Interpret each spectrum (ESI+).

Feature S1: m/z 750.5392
    (91.0544,8) C7H7+
    (93.0700,9) C7H9+
    (95.0857,10) C7H11+
    (119.0856,9) C9H11+
    (133.1012,8) C10H13+
    (184.0733,100) C5H15NO4P+
    (266.2844,12) C18H36N+
    (361.2739,15) C23H37O3+
    (364.2610,12) C18H39NO4P+
    (387.2892,49) C25H39O3+
Annotation: The ion is C43H77NO7P+. Likely class: Glycerophospholipids. Observed at 54.3 min.

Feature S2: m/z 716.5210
    (95.0857,11) C7H11+
    (109.1014,7) C8H13+
    (121.1012,4) C9H13+
    (123.1169,6) C9H15+
    (184.0732,20) C5H15NO4P+
    (237.2214,4)
    (239.2370,4) C16H31O+
    (263.2375,4) C18H31O+
    (265.2526,4)
    (575.5033,100) C37H67O4+ (C2H8NO4P lost)
Annotation: The ion is C39H75NO8P+. Likely class: Glycerophospholipids. Observed at 52.2 min.

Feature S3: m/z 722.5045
    (121.0649,22) C8H9O+
    (133.0860,100) C6H13O3+
    (147.0805,18) C10H11O+
    (149.0959,11) C10H13O+
    (165.0910,16) C10H13O2+
    (173.1283,13)
    (177.1122,18) C8H17O4+
    (247.2055,59) C17H27O+
    (274.1763,14)
    (291.2320,80) C19H31O2+
Annotation: The ion is C37H72NO12+. Likely class: Phenol ethers. Observed at 14.4 min.

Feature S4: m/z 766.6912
    (95.0857,28) C7H11+
    (109.1013,21) C8H13+
    (123.1169,12) C9H15+
    (211.2054,13) C14H27O+
    (467.4095,36) C29H55O4+
    (493.4249,67) C31H57O4+
    (495.4405,62) C31H59O4+
    (521.4563,100) C33H61O4+
    (549.4873,41) C35H65O4+
    (577.5184,25) C37H69O4+ (C10H23NO2 lost)
Annotation: Lipid: TG 44:1 (C47H88O6, [M+NH4]+). Only the total of carbons and double bonds is known. Observed at 68.0 min.

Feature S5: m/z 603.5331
    (93.0701,33) C7H9+
    (95.0857,100) C7H11+
    (97.1013,52) C7H13+
    (107.0857,30) C8H11+
    (109.1013,62) C8H13+
    (111.1169,19) C8H15+
    (121.1013,71) C9H13+
    (123.1169,22) C9H15+
    (135.1169,62) C10H15+
    (149.1326,25) C11H17+
Annotation: The ion is C39H71O4+. Likely class: Glycerolipids. Observed at 70.9 min.

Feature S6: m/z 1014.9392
    (603.5583,49)
    (605.6188,10)
    (629.5984,7)
    (631.5508,18) C40H73NO4+•
    (687.6605,17)
    (713.6818,27) C48H89O3+
    (715.6969,100) C48H91O3+
    (717.7441,15)
    (741.7178,7)
    (997.9528,60)
Annotation: The ion is C65H124NO6+. Observed at 73.5 min.

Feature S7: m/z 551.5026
    (95.0858,47) C7H11+
    (97.1014,14) C7H13+
    (109.1014,33) C8H13+
    (111.1170,5) C8H15+
    (123.1170,19) C9H15+
    (137.1327,9) C10H17+
    (151.1483,4) C11H19+
    (221.2265,5) C16H29+
    (239.2371,25) C16H31O+
    (551.5035,100) C35H67O4+ precursor
Annotation: The ion is C35H67O4+. Likely class: Glycerolipids. Observed at 59.6 min.

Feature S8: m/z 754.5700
    (93.0700,16) C7H9+
    (95.0857,25) C7H11+
    (121.1012,20) C9H13+
    (135.1168,15) C10H15+
    (146.9817,24)
    (294.3154,28) C20H40N+
    (363.2892,100) C23H39O3+
    (364.2609,17) C18H39NO4P+
    (391.3204,86) C25H43O3+
    (392.2923,32) C20H43NO4P+
Annotation: The ion is C43H81NO7P+. Likely class: Glycerophospholipids. Observed at 59.6 min.

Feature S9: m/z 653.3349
    (353.1307,6) C20H18FN2O3+
    (369.1472,4)
    (383.1552,3)
    (391.0247,23)
    (401.2693,3)
    (417.1326,3)
    (447.1555,100)
    (597.2446,23)
    (598.2388,3)
    (635.4390,2)
Annotation: Formula C36H41FN8O3 ([M+H]+), rings plus double bonds: 20. No structure assigned. Observed at 43.8 min.

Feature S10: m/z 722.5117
    (91.0544,5) C7H7+
    (119.0855,6) C9H11+
    (129.0546,5) C6H9O3+
    (131.0855,6) C10H11+
    (184.0732,100) C5H15NO4P+
    (185.0769,20)
    (186.0775,9)
    (266.2841,11) C18H36N+
    (359.2583,25) C23H35O3+
    (364.2608,13) C18H39NO4P+
Annotation: The ion is C41H73NO7P+. Likely class: Glycerophospholipids. Observed at 51.8 min.

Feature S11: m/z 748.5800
    (183.9767,48)
    (184.8468,3)
    (364.2360,9)
    (385.2523,4)
    (605.5745,9)
    (606.6263,13)
    (607.5674,100) C39H75O4+ (C2H8NO4P lost)
    (608.4860,3)
    (624.5750,3)
Annotation: [M+H]+ of PE 36:0, C41H82NO8P (rule-based lipid annotation). Observed at 58.2 min.

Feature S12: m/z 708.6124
    (95.0856,16) C7H11+
    (265.2525,20) C18H33O+
    (409.3313,100) C25H45O4+
    (411.3466,28) C25H47O4+
    (435.3464,33) C27H47O4+
    (495.2654,23)
    (551.3276,29)
    (575.5033,27) C37H67O4+ (C6H15NO2 lost)
    (603.5341,29) C39H71O4+ (C4H11NO2 lost)
    (607.3900,15)
Annotation: Level 3: TG 40:2 | C43H78O6 | [M+NH4]+. Observed at 64.4 min.

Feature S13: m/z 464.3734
    (99.0447,40) C5H7O2+
    (100.1120,100)
    (113.0603,41) C6H9O2+
    (123.0807,64) C8H11O+
    (149.0236,51) C8H5O3+
    (150.1709,32)
    (161.8251,32)
    (171.1386,70) C10H19O2+
    (272.2455,38)
    (364.6964,40)
Annotation: The ion is C28H50NO4+. Observed at 38.6 min.

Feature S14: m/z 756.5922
    (95.0857,5) C7H11+
    (146.9818,46)
    (184.0732,9) C5H15NO4P+
    (292.2999,10) C20H38N+
    (339.2894,6) C21H39O3+
    (367.3208,100) C23H43O3+
    (390.2769,17) C20H41NO4P+
    (551.5026,20) C35H67O4+
    (573.4852,25) C37H65O4+ (C6H18NO3P lost)
    (697.4761,8)
Annotation: The ion is C43H83NO7P+. Likely class: Glycerophospholipids. Observed at 60.0 min.

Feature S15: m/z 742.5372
    (95.0856,10) C7H11+
    (109.1012,6) C8H13+
    (121.1012,4) C9H13+
    (135.1169,5) C10H15+
    (146.9818,11)
    (263.2368,6) C18H31O+
    (265.2525,8) C18H33O+
    (537.4868,6) C34H65O4+
    (559.4690,5)
    (601.5182,100) C39H69O4+ (C2H8NO4P lost)
Annotation: The ion is C41H77NO8P+. Likely class: Glycerophospholipids. Observed at 53.0 min.

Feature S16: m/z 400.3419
    (85.0317,9)
    (239.2036,12)
    (299.1434,3)
    (300.1987,7)
    (341.2678,100) C20H37O4+ (C3H9N lost)
    (342.1688,4)
    (355.2664,4)
Annotation: The ion is C23H46NO4+. Likely class: Fatty Acyls. Observed at 17.8 min.

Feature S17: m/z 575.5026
    (95.0858,57) C7H11+
    (97.1014,15) C7H13+
    (109.1014,41) C8H13+
    (121.1013,16) C9H13+
    (123.1170,28) C9H15+
    (135.1170,13) C10H15+
    (137.1327,14) C10H17+
    (239.2371,11) C16H31O+
    (263.2372,31) C18H31O+
    (575.5037,100) C37H67O4+ precursor
Annotation: C37H67O4+; most likely C37H68O5 as [M+H-H2O]+. No structure assigned. Likely class: Glycerolipids. Observed at 57.9 min.

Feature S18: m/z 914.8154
    (587.5408,4)
    (589.6105,3)
    (599.6061,5)
    (601.5640,82)
    (603.5208,9)
    (615.5767,100)
    (617.5543,58)
    (629.5885,6) C42H77O3+
    (879.8229,11)
    (897.7988,97)
Annotation: The ion is C58H108NO6+. Likely class: Glycerolipids. Observed at 70.7 min.

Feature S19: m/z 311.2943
    (95.0856,100) C7H11+
    (97.1012,29) C7H13+
    (109.1012,72) C8H13+
    (111.1168,12) C8H15+
    (123.1167,35) C9H15+ (C11H24O2 lost)
    (135.1168,8) C10H15+ (C10H24O2 lost)
    (137.1324,13) C10H17+ (C10H22O2 lost)
    (225.0427,7)
    (239.2366,16) C16H31O+ (C4H8O lost)
    (311.2931,29) C20H39O2+ precursor
Annotation: The ion is C20H39O2+. Observed at 30.0 min.

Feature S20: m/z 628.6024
    (250.2530,13) C17H32N+
    (252.2687,9) C17H34N+
    (262.2534,100) C18H32N+
    (263.2567,62)
    (264.2689,74) C18H34N+
    (265.2722,47)
    (280.2638,22) C18H34NO+
    (281.2672,12)
    (282.2795,18) C18H36NO+
    (283.2826,10)
Annotation: ceramide; Cer 42:3;O2; C42H79NO3; [M+H-H2O]+. Only the total of carbons and double bonds is known. Observed at 61.0 min.

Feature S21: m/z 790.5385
    (91.0545,11) C7H7+
    (93.0701,12) C7H9+
    (95.0858,15) C7H11+
    (121.1014,13) C9H13+
    (131.0857,12) C10H11+
    (135.1170,12) C10H15+
    (184.0734,12) C5H15NO4P+
    (265.2528,13) C18H33O+
    (339.2901,12) C21H39O3+
    (649.5193,100) C43H69O4+ (C2H8NO4P lost)
Annotation: The ion is C45H77NO8P+. Likely class: Glycerophospholipids. Observed at 51.9 min.

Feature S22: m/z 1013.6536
    (104.1071,77) C5H14NO+
    (146.9819,5) C2H5NaO4P+
    (313.2748,2)
    (459.2481,100)
    (518.3212,47) C24H50NNaO7P+
Annotation: The ion is C48H100N2NaO14P2+. Likely class: Glycerophospholipids. Observed at 17.9 min.

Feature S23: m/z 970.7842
    (311.2183,5)
    (339.2901,15) C21H39O3+
    (623.5417,12) C42H71O3+
    (625.5902,100) C43H77O2+
    (627.6455,6) C44H83O+
    (649.5748,53) C41H77O5+
    (671.5286,10) C45H69NO3+•
    (697.5555,9) C48H73O3+
    (935.9000,4)
    (953.7892,56)
Annotation: C63H104NO6+; most likely C63H100O6 as [M+NH4]+. No structure assigned. Likely class: Glycerolipids. Observed at 68.9 min.

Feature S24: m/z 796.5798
    (95.0857,7) C7H11+
    (105.0700,4) C8H9+
    (109.1013,5) C8H13+
    (119.0856,5) C9H11+
    (133.1012,4)
    (184.0732,100) C5H15NO4P+
    (185.0769,6)
    (203.1793,4) C15H23+
    (341.3050,4) C21H41O3+
    (655.5651,76) C43H75O4+ (C2H8NO4P lost)
Annotation: The ion is C45H83NO8P+. Likely class: Glycerophospholipids. Observed at 57.6 min.

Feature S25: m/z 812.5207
    (91.0544,51) C7H7+
    (93.0701,33) C7H9+
    (105.0700,42) C8H9+
    (119.0856,53) C9H11+
    (131.0856,37) C10H11+
    (133.1013,44) C10H13+
    (184.0733,68) C5H15NO4P+
    (203.1794,34) C15H23+
    (385.2740,78) C25H37O3+
    (671.5031,100) C45H67O4+ (C2H8NO4P lost)
Annotation: The ion is C47H75NO8P+. Likely class: Glycerophospholipids. Observed at 47.6 min.

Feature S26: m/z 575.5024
    (93.0700,12) C7H9+
    (95.0857,71) C7H11+
    (97.1013,15) C7H13+
    (109.1013,45) C8H13+
    (121.1014,15) C9H13+
    (123.1168,33) C9H15+
    (137.1326,15) C10H17+
    (239.2370,17) C16H31O+
    (263.2368,17) C18H31O+
    (575.5035,100) C37H67O4+ precursor
Annotation: The ion is C37H67O4+. Likely class: Glycerolipids. Observed at 42.2 min.

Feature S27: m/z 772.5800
    (184.0733,100) C5H15NO4P+
    (185.0769,13)
    (186.0775,3)
    (265.2526,3)
    (293.2844,3)
    (631.5649,77) C41H75O4+ (C2H8NO4P lost)
    (729.4815,3)
Annotation: The ion is C43H83NO8P+. Likely class: Glycerophospholipids. Observed at 58.3 min.

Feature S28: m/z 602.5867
    (250.2529,11) C17H32N+
    (262.2531,100) C18H32N+
    (264.2686,3)
    (280.2635,16) C18H34NO+
    (340.3577,2)
Annotation: The ion is C40H76NO2+. Likely class: Fatty Acyls. Observed at 61.1 min.

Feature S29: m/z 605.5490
    (95.0857,74) C7H11+
    (97.1013,39) C7H13+
    (109.1013,53) C8H13+
    (111.1169,23) C8H15+
    (121.1013,31) C9H13+
    (123.1169,27) C9H15+
    (135.1169,29) C10H15+
    (149.1325,15) C11H17+
    (265.2527,24) C18H33O+
    (605.5499,100) C39H73O4+ precursor
Annotation: The ion is C39H73O4+. Likely class: Glycerolipids. Observed at 58.1 min.

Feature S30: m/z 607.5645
    (95.0857,62) C7H11+
    (97.1013,32) C7H13+
    (109.1013,45) C8H13+
    (111.1169,18) C8H15+
    (123.1168,24) C9H15+
    (137.1325,12) C10H17+
    (151.1481,4) C11H19+
    (249.2574,6) C18H33+
    (267.2682,18) C18H35O+
    (607.5652,100) C39H75O4+ precursor
Annotation: The ion is C39H75O4+. Likely class: Glycerolipids. Observed at 64.4 min.

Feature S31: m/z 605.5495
    (95.0858,69) C7H11+
    (97.1014,37) C7H13+
    (109.1014,47) C8H13+
    (111.1170,20) C8H15+
    (121.1014,25) C9H13+
    (123.1170,24) C9H15+
    (135.1170,26) C10H15+
    (149.1327,12) C11H17+
    (265.2529,22) C18H33O+
    (605.5504,100) C39H73O4+ precursor
Annotation: The ion is C39H73O4+. Likely class: Glycerolipids. Observed at 62.6 min.

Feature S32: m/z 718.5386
    (95.0857,11) C7H11+
    (97.1014,5) C7H13+
    (109.1013,7) C8H13+
    (123.1167,4) C9H15+
    (135.1168,4) C10H15+
    (184.0732,70) C5H15NO4P+
    (239.2372,6) C16H31O+
    (265.2526,9) C18H33O+
    (308.2951,5) C20H38NO+
    (577.5186,100) C37H69O4+ (C2H8NO4P lost)
Annotation: The ion is C39H77NO8P+. Likely class: Glycerophospholipids. Observed at 55.2 min.

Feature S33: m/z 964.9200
    (577.6033,27)
    (578.5657,80)
    (579.5590,71)
    (662.7845,25)
    (663.6305,29) C43H83O4+
    (664.7386,65)
    (665.7008,92)
    (690.6692,85)
    (691.7072,100)
    (947.9415,40)
Annotation: The ion is best explained as C61H122NO6+. Observed at 73.6 min.

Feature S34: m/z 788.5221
    (91.0545,11) C7H7+
    (93.0701,12) C7H9+
    (95.0858,17) C7H11+
    (109.1014,10) C8H13+
    (119.0857,11) C9H11+
    (121.1014,10) C9H13+
    (133.1013,11) C10H13+
    (184.0734,79) C5H15NO4P+
    (603.5340,12) C39H71O4+ (C6H4NO4P lost)
    (647.5035,100) C43H67O4+ (C2H8NO4P lost)
Annotation: The ion is C45H75NO8P+. Likely class: Glycerophospholipids. Observed at 48.2 min.

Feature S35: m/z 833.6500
    (146.9819,11) C2H5NaO4P+
    (184.0733,21)
    (185.0770,5)
    (610.5907,3)
    (650.5854,100)
    (774.5780,26) C44H82NNaO6P+ (C3H9N lost)
Annotation: C47H91N2NaO6P+; most likely C47H91N2O6P as [M+Na]+. No structure assigned. Likely class: Sphingolipids. Observed at 60.1 min.

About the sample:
Source: Mus musculus
Mass spectrometer: LTQ Orbitrap Velos
This injection: time: 7 days; method: lipidomics LC-MS/MS positive mode, LTQ Orbitrap Velos; material: lung
Title: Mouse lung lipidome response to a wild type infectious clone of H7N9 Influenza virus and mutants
